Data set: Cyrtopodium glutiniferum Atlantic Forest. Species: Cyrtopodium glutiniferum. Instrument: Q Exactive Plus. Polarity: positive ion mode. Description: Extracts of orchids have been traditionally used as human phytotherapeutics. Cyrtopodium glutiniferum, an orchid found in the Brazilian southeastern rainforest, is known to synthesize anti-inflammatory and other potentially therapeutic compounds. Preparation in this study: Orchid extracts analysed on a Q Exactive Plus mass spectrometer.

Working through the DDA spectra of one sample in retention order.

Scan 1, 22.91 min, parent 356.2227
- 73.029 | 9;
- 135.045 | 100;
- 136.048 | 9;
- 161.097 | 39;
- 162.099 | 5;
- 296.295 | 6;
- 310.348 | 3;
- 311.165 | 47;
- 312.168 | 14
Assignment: Ion C22H30NO3+, likely [M+NH4]+ of C22H26O3; structure open. Estimated probability 0.96.
Peak formulas, by exact mass: 73.029 C3H5O2+ | 135.045 C8H7O2+ | 161.097 C11H13O+ | 311.165 C20H23O3+ (loss of C2H7N)

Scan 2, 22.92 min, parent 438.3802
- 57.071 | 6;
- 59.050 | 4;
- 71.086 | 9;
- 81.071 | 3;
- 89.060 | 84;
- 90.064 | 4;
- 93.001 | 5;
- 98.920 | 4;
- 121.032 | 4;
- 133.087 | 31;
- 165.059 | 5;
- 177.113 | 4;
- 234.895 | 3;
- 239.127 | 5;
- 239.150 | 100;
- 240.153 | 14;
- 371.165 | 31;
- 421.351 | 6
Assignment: Ion C23H52NO6+, likely [M+NH4]+ of C23H48O6; structure open. Estimated probability 0.91.
Possible structures for C23H48O6 [M+NH4]+ (probability): 2-[2-[2-[2-(2-tridecoxyethoxy)ethoxy]ethoxy]ethoxy]ethanol, CCCCCCCCCCCCCOCCOCCOCCOCCOCCO (0.30) | something else (0.70)
Peak formulas, by exact mass: 57.071 C4H9+ | 71.086 C5H11+ | 239.150 C10H23O6+

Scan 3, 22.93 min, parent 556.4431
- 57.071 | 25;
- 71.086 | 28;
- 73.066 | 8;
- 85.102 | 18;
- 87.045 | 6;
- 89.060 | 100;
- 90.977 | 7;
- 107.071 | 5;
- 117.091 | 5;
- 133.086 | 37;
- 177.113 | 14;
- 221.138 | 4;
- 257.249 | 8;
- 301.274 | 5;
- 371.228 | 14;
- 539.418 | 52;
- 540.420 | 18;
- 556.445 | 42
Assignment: The ion is C28H62NO9+. Likely class: Organooxygen compounds. Estimated probability 1.00.
Peak formulas, by exact mass: 57.071 C4H9+ | 71.086 C5H11+ | 73.066 C4H9O+ | 85.102 C6H13+ | 87.045 C4H7O2+ | 89.060 C4H9O2+ | 107.071 C4H11O3+ | 117.091 C6H13O2+ | 133.086 C6H13O3+ | 177.113 C8H17O4+ | 257.249 C16H33O2+ | 539.418 C28H59O9+ (loss of NH3) | 556.445 C28H62NO9+ precursor

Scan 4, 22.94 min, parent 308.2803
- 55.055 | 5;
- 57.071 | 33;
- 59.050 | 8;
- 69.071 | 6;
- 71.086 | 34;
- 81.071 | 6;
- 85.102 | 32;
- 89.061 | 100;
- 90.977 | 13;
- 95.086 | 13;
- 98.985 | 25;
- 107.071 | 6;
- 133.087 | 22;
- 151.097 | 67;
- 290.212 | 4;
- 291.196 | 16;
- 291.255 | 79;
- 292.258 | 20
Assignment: Ion C16H38NO4+, likely [M+NH4]+ of C16H34O4; structure open. Estimated probability 0.95.
Possible structures for C16H34O4 [M+NH4]+ (probability): 2-[2-(2-decoxyethoxy)ethoxy]ethanol, CCCCCCCCCCOCCOCCOCCO (0.49) | 2-[2-[2-(8-methylnonoxy)ethoxy]ethoxy]ethanol, CC(C)CCCCCCCOCCOCCOCCO (0.14) | 2-[2-[2-(3-methylnonoxy)ethoxy]ethoxy]ethanol, CCCCCCC(C)CCOCCOCCOCCO (0.06) | 2-[2-[2-(7-methylnonoxy)ethoxy]ethoxy]ethanol, CCC(C)CCCCCCOCCOCCOCCO (0.04) | something else (0.27)
Peak formulas, by exact mass: 55.055 C4H7+ | 57.071 C4H9+ | 59.050 C3H7O+ | 69.071 C5H9+ | 71.086 C5H11+ | 81.071 C6H9+ | 85.102 C6H13+ | 95.086 C7H11+ | 107.071 C4H11O3+ | 151.097 C6H15O4+ | 291.255 C16H35O4+ (loss of NH3)

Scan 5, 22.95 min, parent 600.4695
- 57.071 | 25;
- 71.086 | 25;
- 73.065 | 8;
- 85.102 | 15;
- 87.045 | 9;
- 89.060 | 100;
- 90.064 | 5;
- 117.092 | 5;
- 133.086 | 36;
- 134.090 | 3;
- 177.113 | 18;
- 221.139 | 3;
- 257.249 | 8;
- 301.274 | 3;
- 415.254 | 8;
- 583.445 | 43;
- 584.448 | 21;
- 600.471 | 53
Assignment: Neutral formula C30H62O10 ([M+NH4]+); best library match Polidocanol, SMILES CCCCCCCCCCCCOCCOCCOCCOCCOCCOCCOCCOCCOCCO. Chain, branch and double-bond positions are not determined.
Peak formulas, by exact mass: 57.071 C4H9+ | 71.086 C5H11+ | 73.065 C4H9O+ | 85.102 C6H13+ | 89.060 C4H9O2+ | 117.092 C6H13O2+ | 133.086 C6H13O3+ | 177.113 C8H17O4+ | 257.249 C16H33O2+ | 600.471 C30H66NO10+ precursor

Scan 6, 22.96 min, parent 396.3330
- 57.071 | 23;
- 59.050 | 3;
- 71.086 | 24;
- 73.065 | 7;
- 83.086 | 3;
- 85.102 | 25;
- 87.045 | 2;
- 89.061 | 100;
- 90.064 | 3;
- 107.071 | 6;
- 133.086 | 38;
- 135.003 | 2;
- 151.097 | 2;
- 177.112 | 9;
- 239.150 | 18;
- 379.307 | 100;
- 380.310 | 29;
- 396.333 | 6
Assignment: Ion C20H46NO6+, likely [M+NH4]+ of C20H42O6; structure open. Estimated probability 0.95.
Possible structures for C20H42O6 [M+NH4]+ (probability): 2-[2-[2-[2-(2-decoxyethoxy)ethoxy]ethoxy]ethoxy]ethanol, CCCCCCCCCCOCCOCCOCCOCCOCCO (0.35) | CC(C)CCCCCCCOCCOCCOCCOCCOCCO (0.11) | CCCCCCC(C)CCOCCOCCOCCOCCOCCO (0.05) | CCCCC(C)CCCCOCCOCCOCCOCCOCCO (0.05) | CCCCCCCC(C)COCCOCCOCCOCCOCCO (0.05) | something else (0.39)
Peak formulas, by exact mass: 57.071 C4H9+ | 71.086 C5H11+ | 73.065 C4H9O+ | 85.102 C6H13+ | 89.061 C4H9O2+ | 107.071 C4H11O3+ | 133.086 C6H13O3+ | 177.112 C8H17O4+ | 239.150 C10H23O6+ | 379.307 C20H43O6+ (loss of NH3) | 396.333 C20H46NO6+ precursor

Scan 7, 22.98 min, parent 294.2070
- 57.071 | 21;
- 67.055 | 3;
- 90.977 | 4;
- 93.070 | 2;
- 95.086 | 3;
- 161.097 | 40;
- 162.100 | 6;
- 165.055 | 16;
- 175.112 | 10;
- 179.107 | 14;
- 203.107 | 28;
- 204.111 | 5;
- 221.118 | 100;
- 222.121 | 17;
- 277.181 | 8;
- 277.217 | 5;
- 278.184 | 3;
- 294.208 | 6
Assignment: The ion is C17H28NO3+. Estimated probability 1.00.
Peak formulas, by exact mass: 57.071 C4H9+ | 161.097 C11H13O+ | 165.055 C9H9O3+ | 175.112 C12H15O+ | 179.107 C11H15O2+ | 221.118 C13H17O3+ (loss of C4H11N) | 277.181 C17H25O3+ (loss of NH3) | 294.208 C17H28NO3+ precursor

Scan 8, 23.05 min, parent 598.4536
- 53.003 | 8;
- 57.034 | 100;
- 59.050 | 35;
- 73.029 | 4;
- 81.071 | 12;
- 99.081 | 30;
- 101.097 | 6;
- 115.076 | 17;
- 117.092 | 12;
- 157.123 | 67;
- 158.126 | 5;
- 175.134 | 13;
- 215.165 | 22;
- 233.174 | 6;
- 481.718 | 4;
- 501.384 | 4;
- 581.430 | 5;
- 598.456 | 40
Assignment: Ion C30H64NO10+, likely [M+NH4]+ of C30H60O10; structure open. Estimated probability 0.94.
Possible structures for C30H60O10 [M+NH4]+ (probability): C=CCOCC(C)OCC(C)OCC(C)OCC(C)OCC(C)OCC(C)OCC(C)OCC(C)OCC(C)O (in silico) (0.08) | C=CCOC(C)COC(C)COC(C)COC(C)COC(C)COC(C)COC(C)COC(C)COC(C)CO (in silico) (0.08) | something else (0.84)
Peak formulas, by exact mass: 53.003 C3HO+ | 57.034 C3H5O+ | 59.050 C3H7O+ | 73.029 C3H5O2+ | 81.071 C6H9+ | 99.081 C6H11O+ | 101.097 C6H13O+ | 115.076 C6H11O2+ | 117.092 C6H13O2+ | 157.123 C9H17O2+ | 175.134 C9H19O3+ | 215.165 C12H23O3+ | 581.430 C30H61O10+ (loss of NH3) | 598.456 C30H64NO10+ precursor

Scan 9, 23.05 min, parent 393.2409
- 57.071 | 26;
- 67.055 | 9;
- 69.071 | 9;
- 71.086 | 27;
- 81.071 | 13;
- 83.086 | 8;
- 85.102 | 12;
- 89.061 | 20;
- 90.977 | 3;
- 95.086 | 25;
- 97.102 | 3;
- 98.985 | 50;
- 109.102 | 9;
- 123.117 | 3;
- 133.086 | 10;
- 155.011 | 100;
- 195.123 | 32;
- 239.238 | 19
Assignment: The ion is C19H38O6P+. Estimated probability 1.00.
Possible structures for C19H37O6P [M+H]+ (probability): CPA(16:0/0:0), CCCCCCCCCCCCCCCC(=O)OCC1COP(=O)(O)O1 (0.30) | something else (0.70)
Peak formulas, by exact mass: 57.071 C4H9+ | 67.055 C5H7+ | 69.071 C5H9+ | 71.086 C5H11+ | 81.071 C6H9+ | 83.086 C6H11+ | 85.102 C6H13+ | 89.061 C4H9O2+ | 95.086 C7H11+ | 98.985 H4O4P+ | 109.102 C8H13+ | 133.086 C6H13O3+ | 155.011 C3H8O5P+ | 239.238 C16H31O+

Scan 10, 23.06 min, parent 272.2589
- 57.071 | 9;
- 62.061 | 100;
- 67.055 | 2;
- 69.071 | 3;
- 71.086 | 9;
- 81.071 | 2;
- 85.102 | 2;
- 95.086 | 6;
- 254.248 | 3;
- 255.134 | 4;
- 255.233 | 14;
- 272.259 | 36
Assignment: Putatively Myristoyl Ethanolamide (C16H33NO2, [M+H]+): C(O)CNC(=O)CCCCCCCCCCCCC In shorthand, NAE 14:0. The spectrum does not place double bonds or branches.
Peak formulas, by exact mass: 57.071 C4H9+ | 62.061 C2H8NO+ | 67.055 C5H7+ | 69.071 C5H9+ | 71.086 C5H11+ | 81.071 C6H9+ | 85.102 C6H13+ | 95.086 C7H11+ | 254.248 C16H32NO+ (loss of H2O) | 272.259 C16H34NO2+ precursor

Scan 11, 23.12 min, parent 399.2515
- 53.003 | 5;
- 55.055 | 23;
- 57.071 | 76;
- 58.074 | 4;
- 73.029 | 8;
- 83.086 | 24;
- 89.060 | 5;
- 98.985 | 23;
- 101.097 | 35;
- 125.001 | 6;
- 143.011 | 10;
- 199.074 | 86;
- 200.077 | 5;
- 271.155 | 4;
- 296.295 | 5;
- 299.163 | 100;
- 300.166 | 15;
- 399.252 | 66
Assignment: C18H39O7P, seen as [M+H]+. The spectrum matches Tri(butoxyethyl)phosphate, C(COCCCC)OP(=O)(OCCOCCCC)OCCOCCCC (MSI level 2).
Peak formulas, by exact mass: 55.055 C4H7+ | 57.071 C4H9+ | 83.086 C6H11+ | 89.060 C4H9O2+ | 98.985 H4O4P+ | 101.097 C6H13O+ | 125.001 C2H6O4P+ | 143.011 C2H8O5P+ | 199.074 C6H16O5P+ | 299.163 C12H28O6P+ | 399.252 C18H40O7P+ precursor

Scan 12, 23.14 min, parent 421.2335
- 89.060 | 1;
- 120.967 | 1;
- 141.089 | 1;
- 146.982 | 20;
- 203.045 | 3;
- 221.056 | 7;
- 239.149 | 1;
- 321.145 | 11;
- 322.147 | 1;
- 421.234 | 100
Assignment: Ion C18H39NaO7P+, likely [M+Na]+ of C18H39O7P; structure open. Estimated probability 1.00.
Possible structures for C18H39O7P [M+Na]+ (probability): Tri(butoxyethyl)phosphate, CCCCOCCOP(=O)(OCCOCCCC)OCCOCCCC (0.17) | something else (0.83)
Peak formulas, by exact mass: 89.060 C4H9O2+ | 141.089 C6H14NaO2+ | 146.982 C2H5NaO4P+ | 203.045 C6H13NaO4P+ | 221.056 C6H15NaO5P+ | 321.145 C12H27NaO6P+ | 421.234 C18H39NaO7P+ precursor

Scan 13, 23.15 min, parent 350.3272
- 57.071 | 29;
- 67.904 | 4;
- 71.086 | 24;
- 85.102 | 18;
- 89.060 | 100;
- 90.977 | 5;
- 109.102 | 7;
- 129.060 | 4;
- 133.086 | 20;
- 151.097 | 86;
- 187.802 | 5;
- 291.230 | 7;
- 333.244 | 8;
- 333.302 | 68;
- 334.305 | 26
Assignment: Ion C19H44NO4+, likely [M+NH4]+ of C19H40O4; structure open. Likely class: Organooxygen compounds. Estimated probability 0.96.
Possible structures for C19H40O4 [M+NH4]+ (probability): 2-[2-(2-tridecoxyethoxy)ethoxy]ethanol, CCCCCCCCCCCCCOCCOCCOCCO (0.56) | 2-[2-[2-(11-methyldodecoxy)ethoxy]ethoxy]ethanol, CC(C)CCCCCCCCCCOCCOCCOCCO (0.07) | something else (0.37)
Peak formulas, by exact mass: 57.071 C4H9+ | 71.086 C5H11+ | 85.102 C6H13+ | 109.102 C8H13+ | 151.097 C6H15O4+ | 333.302 C19H41O4+ (loss of NH3)

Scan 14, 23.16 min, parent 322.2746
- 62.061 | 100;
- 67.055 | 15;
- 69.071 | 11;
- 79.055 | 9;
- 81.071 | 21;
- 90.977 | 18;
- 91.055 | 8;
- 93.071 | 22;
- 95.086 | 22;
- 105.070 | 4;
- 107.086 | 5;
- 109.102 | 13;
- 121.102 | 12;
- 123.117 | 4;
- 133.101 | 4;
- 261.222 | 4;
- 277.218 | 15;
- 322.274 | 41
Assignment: N-acylethanolamine; NAE 18:3; C20H35NO2; [M+H]+.
Peak formulas, by exact mass: 62.061 C2H8NO+ | 67.055 C5H7+ | 69.071 C5H9+ | 79.055 C6H7+ | 81.071 C6H9+ | 91.055 C7H7+ | 93.071 C7H9+ | 95.086 C7H11+ | 107.086 C8H11+ | 109.102 C8H13+ | 121.102 C9H13+ | 123.117 C9H15+ | 277.218 C18H29O2+ (loss of C2H7N) | 322.274 C20H36NO2+ precursor

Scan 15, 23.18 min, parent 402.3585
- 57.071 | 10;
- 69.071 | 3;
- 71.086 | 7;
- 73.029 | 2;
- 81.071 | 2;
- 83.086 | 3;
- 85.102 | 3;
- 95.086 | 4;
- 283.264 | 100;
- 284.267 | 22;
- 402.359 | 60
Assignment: The ion is C23H48NO4+. Estimated probability 0.99.
Possible structures for C23H48NO4 [M]+ (probability): 2-hexadecanoyloxyethyl-bis(2-hydroxyethyl)-methylazanium, CCCCCCCCCCCCCCCC(=O)OCC[N+](C)(CCO)CCO (0.37) | something else (0.63)
Peak formulas, by exact mass: 57.071 C4H9+ | 71.086 C5H11+ | 95.086 C7H11+ | 283.264 C18H35O2+ | 402.359 C23H48NO4+ precursor

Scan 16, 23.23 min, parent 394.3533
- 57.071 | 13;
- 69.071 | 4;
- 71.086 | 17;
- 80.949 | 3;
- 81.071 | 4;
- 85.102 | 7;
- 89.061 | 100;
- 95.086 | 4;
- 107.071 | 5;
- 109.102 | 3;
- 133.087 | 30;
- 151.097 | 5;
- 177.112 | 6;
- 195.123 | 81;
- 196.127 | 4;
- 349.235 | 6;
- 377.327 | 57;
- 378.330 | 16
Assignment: Ion C21H48NO5+, likely [M+NH4]+ of C21H44O5; structure open. Likely class: Organooxygen compounds. Estimated probability 0.98.
Possible structures for C21H44O5 [M+NH4]+ (probability): 2-[2-[2-(2-tridecoxyethoxy)ethoxy]ethoxy]ethanol, CCCCCCCCCCCCCOCCOCCOCCOCCO (0.30) | 2-[2-[2-[2-(11-methyldodecoxy)ethoxy]ethoxy]ethoxy]ethanol, CC(C)CCCCCCCCCCOCCOCCOCCOCCO (0.05) | something else (0.65)
Peak formulas, by exact mass: 57.071 C4H9+ | 71.086 C5H11+ | 85.102 C6H13+ | 107.071 C4H11O3+ | 151.097 C6H15O4+ | 195.123 C8H19O5+ | 377.327 C21H45O5+ (loss of NH3)

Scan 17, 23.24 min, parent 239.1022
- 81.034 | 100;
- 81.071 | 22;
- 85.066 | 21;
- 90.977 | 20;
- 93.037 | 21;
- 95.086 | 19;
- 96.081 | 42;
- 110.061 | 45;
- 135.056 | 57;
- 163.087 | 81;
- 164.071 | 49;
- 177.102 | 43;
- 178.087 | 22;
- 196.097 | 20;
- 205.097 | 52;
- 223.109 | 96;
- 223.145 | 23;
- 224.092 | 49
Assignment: The ion is C11H15N2O4+. Estimated probability 0.99.
Peak formulas, by exact mass: 81.034 C5H5O+ | 81.071 C6H9+ | 85.066 C5H9O+ | 95.086 C7H11+ | 96.081 C6H10N+ | 110.061 C6H8NO+ | 135.056 C7H7N2O+ | 163.087 C9H11N2O+ (loss of C2H4O3) | 164.071 C9H10NO2+ (loss of C2H5NO2) | 177.102 C10H13N2O+ (loss of CH2O3) | 178.087 C10H12NO2+ (loss of CH3NO2) | 196.097 C10H14NO3+ (loss of HNCO)

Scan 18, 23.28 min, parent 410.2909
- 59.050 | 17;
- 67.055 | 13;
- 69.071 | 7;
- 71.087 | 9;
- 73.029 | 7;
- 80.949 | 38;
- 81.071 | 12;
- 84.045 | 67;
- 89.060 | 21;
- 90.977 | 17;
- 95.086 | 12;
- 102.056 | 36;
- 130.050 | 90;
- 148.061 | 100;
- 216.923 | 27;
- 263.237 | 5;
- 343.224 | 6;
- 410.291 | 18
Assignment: Ion C23H40NO5+, likely [M+H]+ of C23H39NO5; structure open. Estimated probability 0.93.
Peak formulas, by exact mass: 59.050 C3H7O+ | 67.055 C5H7+ | 69.071 C5H9+ | 71.087 C5H11+ | 73.029 C3H5O2+ | 81.071 C6H9+ | 84.045 C4H6NO+ | 95.086 C7H11+ | 102.056 C4H8NO2+ | 130.050 C5H8NO3+ | 148.061 C5H10NO4+ | 410.291 C23H40NO5+ precursor

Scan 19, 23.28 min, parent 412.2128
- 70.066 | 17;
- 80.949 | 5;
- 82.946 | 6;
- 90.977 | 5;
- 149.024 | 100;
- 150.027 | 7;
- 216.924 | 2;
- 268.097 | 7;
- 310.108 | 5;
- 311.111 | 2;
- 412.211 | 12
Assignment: Ion C24H30NO5+, likely [M+H]+ of C24H29NO5; structure open. Estimated probability 0.98.
Peak formulas, by exact mass: 70.066 C4H8N+ | 149.024 C8H5O3+ | 268.097 C16H14NO3+ | 412.211 C24H30NO5+ precursor

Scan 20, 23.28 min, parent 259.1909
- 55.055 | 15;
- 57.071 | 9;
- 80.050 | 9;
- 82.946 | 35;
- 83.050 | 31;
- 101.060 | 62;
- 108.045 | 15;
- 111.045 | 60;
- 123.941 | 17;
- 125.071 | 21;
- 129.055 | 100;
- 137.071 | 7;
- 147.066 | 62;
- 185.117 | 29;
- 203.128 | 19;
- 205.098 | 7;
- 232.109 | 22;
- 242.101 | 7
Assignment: Ion C14H27O4+, likely [M+H]+ of C14H26O4; structure open. Estimated probability 0.99.
Possible structures for C14H26O4 [M+H]+ (probability): dibutyladipate, CCCCOC(=O)CCCCC(=O)OCCCC (0.15) | Diisobutyl adipate, CC(C)COC(=O)CCCCC(=O)OCC(C)C (0.11) | something else (0.74)
Peak formulas, by exact mass: 55.055 C4H7+ | 57.071 C4H9+ | 83.050 C5H7O+ | 101.060 C5H9O2+ | 111.045 C6H7O2+ | 129.055 C6H9O3+ | 147.066 C6H11O4+ | 185.117 C10H17O3+ (loss of C4H10O)

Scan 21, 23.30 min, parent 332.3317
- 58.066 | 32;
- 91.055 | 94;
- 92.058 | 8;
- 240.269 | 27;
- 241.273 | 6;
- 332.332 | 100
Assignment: Benzyl-dimethyl-tetradecylammonium, CCCCCCCCCCCCCC[N+](C)(C)Cc1ccccc1 or a close isomer (C23H42N, [M]+). Likely class: Benzene and substituted derivatives. Estimated probability 0.97.
Possible structures for C23H42N [M]+ (probability): Benzyl-dimethyl-tetradecylammonium, CCCCCCCCCCCCCC[N+](C)(C)Cc1ccccc1 (0.97) | something else (0.03)
Peak formulas, by exact mass: 58.066 C3H8N+ | 91.055 C7H7+ | 240.269 C16H34N+ (loss of C7H8) | 332.332 C23H42N+ precursor

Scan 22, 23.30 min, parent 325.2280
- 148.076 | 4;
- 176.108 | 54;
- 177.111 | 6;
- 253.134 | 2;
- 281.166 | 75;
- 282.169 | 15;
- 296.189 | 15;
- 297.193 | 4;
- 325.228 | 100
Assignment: The ion is C21H29N2O+. Estimated probability 1.00.
Peak formulas, by exact mass: 148.076 C9H10NO+ | 176.108 C11H14NO+ | 281.166 C18H21N2O+ (loss of C3H8) | 296.189 C19H24N2O+• | 325.228 C21H29N2O+ precursor

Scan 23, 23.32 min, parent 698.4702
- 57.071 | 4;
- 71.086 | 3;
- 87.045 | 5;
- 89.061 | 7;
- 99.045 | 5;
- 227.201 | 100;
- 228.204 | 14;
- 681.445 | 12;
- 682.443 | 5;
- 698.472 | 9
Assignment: Ion C34H68NO13+, likely [M+NH4]+ of C34H64O13; structure open. Estimated probability 0.94.
Possible structures for C34H64O13 [M+NH4]+ (probability): CCCCCCCCCCCC(=O)OCCOCCOCCOCCOCCOCCOCCOCCOC(=O)CCCCC(=O)O (0.10) | something else (0.90)
Peak formulas, by exact mass: 57.071 C4H9+ | 87.045 C4H7O2+ | 89.061 C4H9O2+ | 99.045 C5H7O2+ | 227.201 C14H27O2+ | 681.445 C34H65O13+ (loss of NH3) | 698.472 C34H68NO13+ precursor

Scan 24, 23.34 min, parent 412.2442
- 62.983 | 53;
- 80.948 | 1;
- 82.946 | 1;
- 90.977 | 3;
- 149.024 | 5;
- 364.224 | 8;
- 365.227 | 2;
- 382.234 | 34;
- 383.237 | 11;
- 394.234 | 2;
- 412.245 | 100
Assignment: Unassigned.

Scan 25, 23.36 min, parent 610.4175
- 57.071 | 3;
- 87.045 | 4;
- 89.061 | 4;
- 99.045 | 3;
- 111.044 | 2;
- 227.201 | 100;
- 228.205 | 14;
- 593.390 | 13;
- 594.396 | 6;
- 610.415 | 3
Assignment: Ion C30H60NO11+, likely [M+NH4]+ of C30H56O11; structure open. Estimated probability 0.93.
Possible structures for C30H56O11 [M+NH4]+ (probability): CCCCCCCCCCCC(=O)OCCOCCOCCOCCOCCOCCOC(=O)CCCCC(=O)O (0.16) | something else (0.84)
Peak formulas, by exact mass: 87.045 C4H7O2+ | 89.061 C4H9O2+ | 227.201 C14H27O2+ | 610.415 C30H60NO11+ precursor

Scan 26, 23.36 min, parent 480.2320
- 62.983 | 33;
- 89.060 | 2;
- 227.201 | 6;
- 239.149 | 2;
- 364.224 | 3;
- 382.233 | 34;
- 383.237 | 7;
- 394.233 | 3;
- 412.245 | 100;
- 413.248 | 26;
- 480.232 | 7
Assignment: Unknown.

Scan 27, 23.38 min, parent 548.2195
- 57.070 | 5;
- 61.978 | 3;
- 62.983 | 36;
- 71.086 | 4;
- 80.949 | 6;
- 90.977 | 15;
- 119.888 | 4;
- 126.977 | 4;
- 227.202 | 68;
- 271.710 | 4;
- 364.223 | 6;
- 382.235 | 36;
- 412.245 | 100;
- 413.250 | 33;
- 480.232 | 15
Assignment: Not annotated.

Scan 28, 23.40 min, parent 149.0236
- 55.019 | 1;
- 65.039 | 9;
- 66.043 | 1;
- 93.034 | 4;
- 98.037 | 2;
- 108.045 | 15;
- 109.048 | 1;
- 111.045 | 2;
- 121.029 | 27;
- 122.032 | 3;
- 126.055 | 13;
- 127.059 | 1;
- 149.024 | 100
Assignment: The ion is C8H5O3+. Estimated probability 1.00.
Peak formulas, by exact mass: 65.039 C5H5+ (loss of C3O3) | 93.034 C6H5O+ (loss of C2O2) | 121.029 C7H5O2+ (loss of CO) | 149.024 C8H5O3+ precursor

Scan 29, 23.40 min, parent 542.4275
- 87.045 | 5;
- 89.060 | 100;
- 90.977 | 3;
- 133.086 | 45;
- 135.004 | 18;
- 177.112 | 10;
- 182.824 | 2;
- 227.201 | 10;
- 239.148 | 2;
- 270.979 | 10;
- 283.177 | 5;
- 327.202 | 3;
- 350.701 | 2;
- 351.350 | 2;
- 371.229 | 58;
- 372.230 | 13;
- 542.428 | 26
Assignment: Ion C27H60NO9+, likely [M+NH4]+ of C27H56O9; structure open. Estimated probability 0.96.
Possible structures for C27H56O9 [M+NH4]+ (probability): CCCCCCCCCCCOCCOCCOCCOCCOCCOCCOCCOCCO (0.18) | CCCCCCCCCC(C)OCCOCCOCCOCCOCCOCCOCCOCCO (in silico) (0.10) | CCCCCCCCC(CC)OCCOCCOCCOCCOCCOCCOCCOCCO (in silico) (0.04) | something else (0.68)
Peak formulas, by exact mass: 87.045 C4H7O2+ | 89.060 C4H9O2+ | 133.086 C6H13O3+ | 177.112 C8H17O4+ | 227.201 C14H27O2+ | 283.177 C12H27O7+ | 371.229 C16H35O9+ | 542.428 C27H60NO9+ precursor
